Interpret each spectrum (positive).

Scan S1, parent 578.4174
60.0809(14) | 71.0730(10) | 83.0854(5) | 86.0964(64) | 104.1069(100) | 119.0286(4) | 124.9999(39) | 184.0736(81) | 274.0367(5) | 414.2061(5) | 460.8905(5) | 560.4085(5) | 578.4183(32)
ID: LPC 22:1, C30H60NO7P, [M+H]+; lysophosphatidylcholine by its class-specific fragments. The chain is known only by its carbons and double bonds. RT = 8.8 min.
Peak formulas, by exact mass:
  60.0809: C3H10N+
  83.0854: C6H11+
  86.0964: C5H12N+
  104.1069: C5H14NO+
  124.9999: C2H6O4P+
  184.0736: C5H15NO4P+
  560.4085: C30H59NO6P+
  578.4183: C30H61NO7P+ (precursor)

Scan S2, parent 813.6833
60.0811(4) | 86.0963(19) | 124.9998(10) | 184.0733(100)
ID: sphingomyelin; SM 42:2;O2; C47H93N2O6P; [M+H]+. Sum composition; the individual chains are not resolved. RT = 8.9 min.
Peak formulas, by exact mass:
  86.0963: C5H12N+
  124.9998: C2H6O4P+
  184.0733: C5H15NO4P+

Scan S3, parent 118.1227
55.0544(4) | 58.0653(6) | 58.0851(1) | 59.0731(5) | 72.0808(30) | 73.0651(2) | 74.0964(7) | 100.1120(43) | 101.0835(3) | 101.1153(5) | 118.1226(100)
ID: Ion C6H16NO+, likely [M+H]+ of C6H15NO; structure open. Estimated probability 0.99. RT = 8.9 min.
Peak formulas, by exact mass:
  55.0544: C4H7+
  58.0653: C3H8N+
  72.0808: C4H10N+
  73.0651: C4H9O+
  74.0964: C4H12N+
  100.1120: C6H14N+
  118.1226: C6H16NO+ (precursor)
Ranked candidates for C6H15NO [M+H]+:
  N,N-Diethylethanolamine, CCN(CC)CCO (38%)
  3-(ethylamino)butan-2-ol, CCNC(C)C(C)O (7%)
  not listed (55%)

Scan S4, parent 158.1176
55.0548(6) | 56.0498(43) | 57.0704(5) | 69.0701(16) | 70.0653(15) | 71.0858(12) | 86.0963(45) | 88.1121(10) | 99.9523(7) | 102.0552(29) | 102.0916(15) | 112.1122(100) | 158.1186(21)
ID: Ion C8H16NO2+, likely [M+H]+ of C8H15NO2; structure open. Estimated probability 0.85. RT = 8.9 min.
Peak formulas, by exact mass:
  55.0548: C4H7+
  56.0498: C3H6N+
  57.0704: C4H9+
  69.0701: C5H9+
  70.0653: C4H8N+
  71.0858: C5H11+
  86.0963: C5H12N+
  88.1121: C5H14N+
  102.0552: C4H8NO2+
  102.0916: C5H12NO+
  112.1122: C7H14N+
  158.1186: C8H16NO2+ (precursor)
Ranked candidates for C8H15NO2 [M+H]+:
  2-(ethenylamino)-4-methylpentanoic acid, C=CNC(CC(C)C)C(=O)O (13%)
  2-methyl-4-(2-methylpropyl)-1,3-oxazolidin-5-one, CC(C)CC1NC(C)OC1=O (4%)
  not listed (83%)

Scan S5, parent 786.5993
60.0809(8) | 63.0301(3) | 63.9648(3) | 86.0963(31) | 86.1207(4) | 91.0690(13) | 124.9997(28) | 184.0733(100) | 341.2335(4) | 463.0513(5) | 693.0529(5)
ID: Lipid: PC 36:2 (C44H84NO8P, [M+H]+). Only the total of carbons and double bonds is known. RT = 9.0 min.
Peak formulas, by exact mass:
  60.0809: C3H10N+
  86.0963: C5H12N+
  124.9997: C2H6O4P+
  184.0733: C5H15NO4P+
  341.2335: C19H33O5+

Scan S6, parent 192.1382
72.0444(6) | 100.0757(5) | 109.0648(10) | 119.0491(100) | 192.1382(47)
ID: Composition C12H18NO+; not identified further. Likely class: Benzene and substituted derivatives. Estimated probability 1.00. RT = 9.2 min.
Peak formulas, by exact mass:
  72.0444: C3H6NO+
  100.0757: C5H10NO+
  109.0648: C7H9O+
  119.0491: C8H7O+
  192.1382: C12H18NO+ (precursor)

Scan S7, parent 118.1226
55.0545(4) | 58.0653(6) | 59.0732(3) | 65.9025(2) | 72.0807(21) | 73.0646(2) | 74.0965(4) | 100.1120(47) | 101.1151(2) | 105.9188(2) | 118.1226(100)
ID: Ion C6H16NO+, likely [M+H]+ of C6H15NO; structure open. Estimated probability 0.99. RT = 9.3 min.
Peak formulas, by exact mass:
  55.0545: C4H7+
  58.0653: C3H8N+
  72.0807: C4H10N+
  73.0646: C4H9O+
  74.0965: C4H12N+
  100.1120: C6H14N+
  118.1226: C6H16NO+ (precursor)
Ranked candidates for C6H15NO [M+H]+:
  N,N-Diethylethanolamine, CCN(CC)CCO (38%)
  3-(ethylamino)butan-2-ol, CCNC(C)C(C)O (7%)
  not listed (55%)

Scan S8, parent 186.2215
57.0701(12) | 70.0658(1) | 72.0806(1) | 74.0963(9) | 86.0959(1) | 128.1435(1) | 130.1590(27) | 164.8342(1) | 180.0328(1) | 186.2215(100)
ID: Putatively Tributylamine (C12H27N, [M+H]+): CCCCN(CCCC)CCCC. RT = 9.3 min.
Peak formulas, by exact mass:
  57.0701: C4H9+
  72.0806: C4H10N+
  74.0963: C4H12N+
  86.0959: C5H12N+
  128.1435: C8H18N+
  130.1590: C8H20N+
  186.2215: C12H28N+ (precursor)

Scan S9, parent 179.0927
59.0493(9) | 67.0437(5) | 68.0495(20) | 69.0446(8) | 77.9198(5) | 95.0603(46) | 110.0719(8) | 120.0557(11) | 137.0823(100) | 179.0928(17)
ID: Ion C8H11N4O+, likely [M+H]+ of C8H10N4O; structure open. Estimated probability 0.91. RT = 9.4 min.
Peak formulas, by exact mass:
  59.0493: C3H7O+
  68.0495: C4H6N+
  69.0446: C3H5N2+
  95.0603: C5H7N2+
  110.0719: C5H8N3+
  120.0557: C6H6N3+
  137.0823: C6H9N4+
  179.0928: C8H11N4O+ (precursor)

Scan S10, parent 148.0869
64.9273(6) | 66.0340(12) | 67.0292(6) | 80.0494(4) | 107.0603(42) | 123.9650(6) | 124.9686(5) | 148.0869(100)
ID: Composition C8H10N3+; not identified further. Estimated probability 1.00. RT = 9.5 min.
Peak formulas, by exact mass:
  66.0340: C4H4N+
  67.0292: C3H3N2+
  80.0494: C5H6N+
  107.0603: C6H7N2+
  148.0869: C8H10N3+ (precursor)

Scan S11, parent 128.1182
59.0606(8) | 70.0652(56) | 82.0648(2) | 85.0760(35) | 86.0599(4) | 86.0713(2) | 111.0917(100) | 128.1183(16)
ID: Composition C6H14N3+; not identified further. Estimated probability 1.00. RT = 9.5 min.
Peak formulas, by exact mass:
  59.0606: C2H7N2+
  70.0652: C4H8N+
  85.0760: C4H9N2+
  111.0917: C6H11N2+
  128.1183: C6H14N3+ (precursor)
Ranked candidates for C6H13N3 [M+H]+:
  2-(2-methyl-4,5-dihydroimidazol-1-yl)ethanamine, CC1=NCCN1CCN (10%)
  not listed (90%)

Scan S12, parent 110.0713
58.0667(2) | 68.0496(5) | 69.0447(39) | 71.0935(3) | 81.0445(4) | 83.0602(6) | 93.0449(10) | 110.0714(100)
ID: Composition C5H8N3+; not identified further. Estimated probability 1.00. RT = 9.5 min.
Peak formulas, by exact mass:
  68.0496: C4H6N+
  69.0447: C3H5N2+
  81.0445: C4H5N2+
  83.0602: C4H7N2+
  93.0449: C5H5N2+
  110.0714: C5H8N3+ (precursor)

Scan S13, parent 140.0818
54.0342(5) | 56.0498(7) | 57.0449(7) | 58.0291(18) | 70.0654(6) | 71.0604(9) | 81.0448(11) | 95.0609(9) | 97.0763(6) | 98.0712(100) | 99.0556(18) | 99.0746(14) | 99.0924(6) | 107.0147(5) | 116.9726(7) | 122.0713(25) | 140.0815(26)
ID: Composition C6H10N3O+; not identified further. Estimated probability 1.00. RT = 9.7 min.
Peak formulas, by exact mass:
  54.0342: C3H4N+
  56.0498: C3H6N+
  57.0449: C2H5N2+
  58.0291: C2H4NO+
  70.0654: C4H8N+
  71.0604: C3H7N2+
  81.0448: C4H5N2+
  95.0609: C5H7N2+
  97.0763: C5H9N2+
  98.0712: C4H8N3+
  99.0556: C4H7N2O+
  122.0713: C6H8N3+
  140.0815: C6H10N3O+ (precursor)

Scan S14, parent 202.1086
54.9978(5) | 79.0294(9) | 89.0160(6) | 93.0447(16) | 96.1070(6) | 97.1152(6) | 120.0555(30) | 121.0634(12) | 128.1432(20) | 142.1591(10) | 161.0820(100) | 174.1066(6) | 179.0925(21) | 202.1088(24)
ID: Composition C10H12N5+; not identified further. Estimated probability 0.96. RT = 9.7 min.
Peak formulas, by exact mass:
  79.0294: C4H3N2+
  93.0447: C5H5N2+
  120.0555: C6H6N3+
  121.0634: C6H7N3+•
  161.0820: C8H9N4+
  202.1088: C10H12N5+ (precursor)

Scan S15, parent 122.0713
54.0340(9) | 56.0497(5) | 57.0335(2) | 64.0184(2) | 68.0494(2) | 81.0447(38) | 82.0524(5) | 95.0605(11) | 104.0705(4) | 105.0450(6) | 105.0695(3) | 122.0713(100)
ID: Composition C6H8N3+; not identified further. Estimated probability 1.00. RT = 9.7 min.
Peak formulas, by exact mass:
  54.0340: C3H4N+
  56.0497: C3H6N+
  64.0184: C4H2N+
  68.0494: C4H6N+
  81.0447: C4H5N2+
  95.0605: C5H7N2+
  105.0450: C6H5N2+
  122.0713: C6H8N3+ (precursor)

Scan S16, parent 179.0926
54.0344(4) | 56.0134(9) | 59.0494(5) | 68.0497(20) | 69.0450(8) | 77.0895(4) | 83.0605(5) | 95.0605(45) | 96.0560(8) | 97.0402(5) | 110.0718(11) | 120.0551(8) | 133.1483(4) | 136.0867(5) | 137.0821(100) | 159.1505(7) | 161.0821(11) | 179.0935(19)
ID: Composition C8H11N4O+; not identified further. Estimated probability 1.00. RT = 9.8 min.
Peak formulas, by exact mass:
  56.0134: C2H2NO+
  59.0494: C3H7O+
  68.0497: C4H6N+
  69.0450: C3H5N2+
  83.0605: C4H7N2+
  95.0605: C5H7N2+
  96.0560: C4H6N3+
  97.0402: C4H5N2O+
  110.0718: C5H8N3+
  120.0551: C6H6N3+
  136.0867: C7H10N3+
  137.0821: C6H9N4+
  161.0821: C8H9N4+
  179.0935: C8H11N4O+ (precursor)

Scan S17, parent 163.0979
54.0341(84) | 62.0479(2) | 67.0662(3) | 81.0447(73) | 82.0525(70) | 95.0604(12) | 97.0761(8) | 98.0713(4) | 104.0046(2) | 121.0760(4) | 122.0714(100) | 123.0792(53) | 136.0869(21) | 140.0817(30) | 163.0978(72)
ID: Composition C8H11N4+; not identified further. Estimated probability 1.00. RT = 9.9 min.
Peak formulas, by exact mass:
  54.0341: C3H4N+
  81.0447: C4H5N2+
  95.0604: C5H7N2+
  97.0761: C5H9N2+
  122.0714: C6H8N3+
  123.0792: C6H9N3+•
  136.0869: C7H10N3+
  163.0978: C8H11N4+ (precursor)

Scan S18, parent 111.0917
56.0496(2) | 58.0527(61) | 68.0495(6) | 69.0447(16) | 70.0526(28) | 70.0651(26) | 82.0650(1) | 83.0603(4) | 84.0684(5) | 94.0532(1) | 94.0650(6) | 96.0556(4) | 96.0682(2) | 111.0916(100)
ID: Composition C6H11N2+; not identified further. Estimated probability 1.00. RT = 9.9 min.
Peak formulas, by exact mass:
  68.0495: C4H6N+
  69.0447: C3H5N2+
  70.0651: C4H8N+
  83.0603: C4H7N2+
  94.0650: C6H8N+
  111.0916: C6H11N2+ (precursor)

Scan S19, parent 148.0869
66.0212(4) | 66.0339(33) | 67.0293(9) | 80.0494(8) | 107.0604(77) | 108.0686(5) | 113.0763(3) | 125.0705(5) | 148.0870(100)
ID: Composition C8H10N3+; not identified further. Estimated probability 1.00. RT = 9.9 min.
Peak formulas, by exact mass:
  66.0339: C4H4N+
  67.0293: C3H3N2+
  80.0494: C5H6N+
  107.0604: C6H7N2+
  148.0870: C8H10N3+ (precursor)

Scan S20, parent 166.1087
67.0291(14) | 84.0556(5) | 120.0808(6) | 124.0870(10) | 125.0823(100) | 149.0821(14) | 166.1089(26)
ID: Composition C7H12N5+; not identified further. Estimated probability 1.00. RT = 10.0 min.
Peak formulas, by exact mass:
  67.0291: C3H3N2+
  84.0556: C3H6N3+
  124.0870: C6H10N3+
  125.0823: C5H9N4+
  149.0821: C7H9N4+
  166.1089: C7H12N5+ (precursor)

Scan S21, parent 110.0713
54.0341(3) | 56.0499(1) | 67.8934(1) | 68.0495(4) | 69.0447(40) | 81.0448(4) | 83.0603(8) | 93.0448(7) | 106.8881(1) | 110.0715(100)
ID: Composition C5H8N3+; not identified further. Estimated probability 1.00. RT = 10.0 min.
Peak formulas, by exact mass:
  54.0341: C3H4N+
  68.0495: C4H6N+
  69.0447: C3H5N2+
  81.0448: C4H5N2+
  83.0603: C4H7N2+
  93.0448: C5H5N2+
  110.0715: C5H8N3+ (precursor)

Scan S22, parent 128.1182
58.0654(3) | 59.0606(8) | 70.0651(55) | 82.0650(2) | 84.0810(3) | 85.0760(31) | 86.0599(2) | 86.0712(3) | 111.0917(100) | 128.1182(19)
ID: Ion C6H14N3+, likely [M+H]+ of C6H13N3; structure open. Estimated probability 0.91. RT = 10.0 min.
Peak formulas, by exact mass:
  59.0606: C2H7N2+
  70.0651: C4H8N+
  85.0760: C4H9N2+
  111.0917: C6H11N2+
  128.1182: C6H14N3+ (precursor)
Ranked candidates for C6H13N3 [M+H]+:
  2-(2-methyl-4,5-dihydroimidazol-1-yl)ethanamine, CC1=NCCN1CCN (23%)
  (2-methyl-1,4,5,6-tetrahydropyrimidin-6-yl)methanamine, CC1=NCCC(CN)N1 (6%)
  2,6-dimethyl-1,4,5,6-tetrahydropyrimidin-4-amine, CC1=NC(N)CC(C)N1 (4%)
  not listed (67%)

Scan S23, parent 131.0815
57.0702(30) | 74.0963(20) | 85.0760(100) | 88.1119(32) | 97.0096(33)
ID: Ion C5H11N2O2+, likely [M+H]+ of C5H10N2O2; structure open. Likely class: Carboxylic acids and derivatives. Estimated probability 0.91. RT = 10.0 min.
Peak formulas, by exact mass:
  57.0702: C4H9+
  85.0760: C4H9N2+
Ranked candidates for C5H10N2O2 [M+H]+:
  O=C(O)C1CCCNN1 (9%)
  piperazine-2-carboxylic acid, O=C(O)C1CNCCN1 (8%)
  1-amino-l-proline, NN1CCCC1C(=O)O (3%)
  not listed (80%)

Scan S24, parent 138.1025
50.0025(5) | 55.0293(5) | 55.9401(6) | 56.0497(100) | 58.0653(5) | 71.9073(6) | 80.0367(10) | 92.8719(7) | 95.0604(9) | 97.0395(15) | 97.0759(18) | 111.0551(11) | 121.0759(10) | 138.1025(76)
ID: Composition C7H12N3+; not identified further. Estimated probability 1.00. RT = 10.0 min.
Peak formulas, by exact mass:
  50.0025: C3N+
  55.0293: C2H3N2+
  56.0497: C3H6N+
  58.0653: C3H8N+
  80.0367: C4H4N2+•
  95.0604: C5H7N2+
  97.0759: C5H9N2+
  121.0759: C7H9N2+
  138.1025: C7H12N3+ (precursor)

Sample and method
Species: Mus musculus
MS platform: Q Exactive
Preparation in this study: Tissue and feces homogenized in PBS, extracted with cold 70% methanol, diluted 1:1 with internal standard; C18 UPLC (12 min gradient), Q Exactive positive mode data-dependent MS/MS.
Material: ileum
Extract: 70% methanol
Data set: BAAT knockout mouse metabolome
